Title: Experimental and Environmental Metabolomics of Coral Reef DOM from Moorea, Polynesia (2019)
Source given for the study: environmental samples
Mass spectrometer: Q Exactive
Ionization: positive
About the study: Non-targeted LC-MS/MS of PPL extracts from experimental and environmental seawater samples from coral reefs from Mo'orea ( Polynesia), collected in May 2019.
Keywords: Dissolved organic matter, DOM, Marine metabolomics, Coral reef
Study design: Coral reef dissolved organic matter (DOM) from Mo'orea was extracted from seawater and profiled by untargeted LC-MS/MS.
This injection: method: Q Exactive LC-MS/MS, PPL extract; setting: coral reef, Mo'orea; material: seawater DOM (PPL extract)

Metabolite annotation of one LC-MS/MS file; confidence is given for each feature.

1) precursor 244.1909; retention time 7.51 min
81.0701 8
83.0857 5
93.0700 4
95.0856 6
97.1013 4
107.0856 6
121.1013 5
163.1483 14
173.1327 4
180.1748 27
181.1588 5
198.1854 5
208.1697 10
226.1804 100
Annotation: Peaks explained: 226.1804 C13H24NO2+, 208.1697 C13H22NO+, 180.1748 C12H22N+, 163.1483 C12H19+, 95.0856 C7H11+, 81.0701 C6H9+. Ion C13H26NO3+, likely [M+H]+ of C13H25NO3; structure open. Class: Fatty Acyls. Confidence 0.98.
Ranked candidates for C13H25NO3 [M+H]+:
- 13-amino-13-oxotridecanoic acid, NC(=O)CCCCCCCCCCCC(=O)O (in silico) 0.21
- something else 0.79

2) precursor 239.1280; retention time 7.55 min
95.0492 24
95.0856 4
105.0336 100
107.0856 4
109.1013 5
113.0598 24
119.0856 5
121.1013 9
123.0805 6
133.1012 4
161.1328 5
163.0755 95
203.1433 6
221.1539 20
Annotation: Assigned ions: 163.0755 C10H11O2+, 123.0805 C8H11O+, 113.0598 C6H9O2+, 109.1013 C8H13+, 105.0336 C7H5O+, 95.0492 C6H7O+. Ion C13H19O4+, likely [M+H]+ of C13H18O4; structure open. Class: Benzene and substituted derivatives. Confidence 0.96.

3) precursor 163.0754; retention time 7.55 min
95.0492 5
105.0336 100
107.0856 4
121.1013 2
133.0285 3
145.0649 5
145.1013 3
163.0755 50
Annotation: Composition C10H11O2+; not identified further. Confidence 1.00.

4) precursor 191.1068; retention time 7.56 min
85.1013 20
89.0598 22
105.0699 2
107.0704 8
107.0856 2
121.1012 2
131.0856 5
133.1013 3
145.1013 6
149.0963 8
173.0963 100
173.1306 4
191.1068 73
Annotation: Fragments: 173.0963 C12H13O+, 149.0963 C10H13O+, 131.0856 C10H11+. Composition C12H15O2+; not identified further. Confidence 1.00.

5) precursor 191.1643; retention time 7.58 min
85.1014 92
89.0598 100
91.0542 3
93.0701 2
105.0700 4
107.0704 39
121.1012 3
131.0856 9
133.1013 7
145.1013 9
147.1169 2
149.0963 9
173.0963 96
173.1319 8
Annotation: Ion C10H23O3+, likely [M+H]+ of C10H22O3; structure open. Class: Organooxygen compounds. Confidence 0.99.
Ranked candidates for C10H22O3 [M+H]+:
- 2-[2-(Hexyloxy)ethoxy]ethanol, CCCCCCOCCOCCO 0.29
- 2-[2-(3-methylpentoxy)ethoxy]ethanol, CCC(C)CCOCCOCCO 0.04
- something else 0.67

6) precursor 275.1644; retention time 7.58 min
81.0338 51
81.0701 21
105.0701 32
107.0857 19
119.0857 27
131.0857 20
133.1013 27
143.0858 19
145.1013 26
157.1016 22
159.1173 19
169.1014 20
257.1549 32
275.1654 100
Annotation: Composition C17H23O3+; not identified further. Confidence 1.00.

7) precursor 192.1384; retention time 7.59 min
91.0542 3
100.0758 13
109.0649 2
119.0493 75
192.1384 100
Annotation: DEET, CCN(CC)C(=O)c1cccc(C)c1; C12H17NO, [M+H]+. No standard was run. Class: Benzene and substituted derivatives. Confidence 0.94.
Ranked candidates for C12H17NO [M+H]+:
- DEET, CCN(CC)C(=O)c1cccc(C)c1 0.94
- something else 0.06

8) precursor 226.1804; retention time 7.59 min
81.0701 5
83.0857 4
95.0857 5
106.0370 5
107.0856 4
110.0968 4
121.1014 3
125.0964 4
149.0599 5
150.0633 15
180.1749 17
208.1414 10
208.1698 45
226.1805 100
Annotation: Peaks explained: 208.1698 C13H22NO+, 180.1749 C12H22N+, 95.0857 C7H11+, 81.0701 C6H9+. Composition C13H24NO2+; not identified further. Confidence 0.97.

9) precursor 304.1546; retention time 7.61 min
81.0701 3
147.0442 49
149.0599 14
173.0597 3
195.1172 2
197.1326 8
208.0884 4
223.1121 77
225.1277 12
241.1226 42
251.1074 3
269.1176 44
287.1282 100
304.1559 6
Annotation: Assigned ions: 287.1282 C17H19O4+, 223.1121 C16H15O+, 147.0442 C9H7O2+. Ion C17H22NO4+, likely [M+NH4]+ of C17H18O4; structure open. Confidence 0.96.

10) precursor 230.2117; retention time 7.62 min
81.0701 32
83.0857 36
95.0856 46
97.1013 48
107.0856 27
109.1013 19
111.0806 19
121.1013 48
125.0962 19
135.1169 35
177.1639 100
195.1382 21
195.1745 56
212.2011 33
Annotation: Fragments: 195.1745 C13H23O+, 177.1639 C13H21+, 135.1169 C10H15+, 97.1013 C7H13+, 95.0856 C7H11+, 83.0857 C6H11+. Composition C13H28NO2+; not identified further. Class: Fatty Acyls. Confidence 0.99.

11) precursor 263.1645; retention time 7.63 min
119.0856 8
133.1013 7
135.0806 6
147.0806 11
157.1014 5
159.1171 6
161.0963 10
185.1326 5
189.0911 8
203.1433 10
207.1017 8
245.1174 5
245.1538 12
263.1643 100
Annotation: Fragment formulas: 245.1538 C16H21O2+, 147.0806 C10H11O+. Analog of Damsin (C=C1C(=O)OC2C1CCC(C)C1CCC(=O)C12C); mass difference +14.0157, +CH2. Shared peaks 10, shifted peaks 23. So [M+H]+ of C16H22O3. The link is tentative.

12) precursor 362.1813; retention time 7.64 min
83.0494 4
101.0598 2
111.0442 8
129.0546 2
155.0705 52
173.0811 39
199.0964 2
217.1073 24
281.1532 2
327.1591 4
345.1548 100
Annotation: Ion C16H28NO8+, likely [M+NH4]+ of C16H24O8; structure open. Class: Carboxylic acids and derivatives. Confidence 0.99.
Ranked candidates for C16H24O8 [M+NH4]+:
- 1,4,11,14-tetraoxacycloicosane-5,10,15,20-tetrone, O=C1CCCCC(=O)OCCOC(=O)CCCCC(=O)OCCO1 0.44
- 1,6,11,16-tetraoxacycloicosane-2,5,12,15-tetrone, O=C1CCC(=O)OCCCCOC(=O)CCC(=O)OCCCCO1 0.03
- something else 0.53
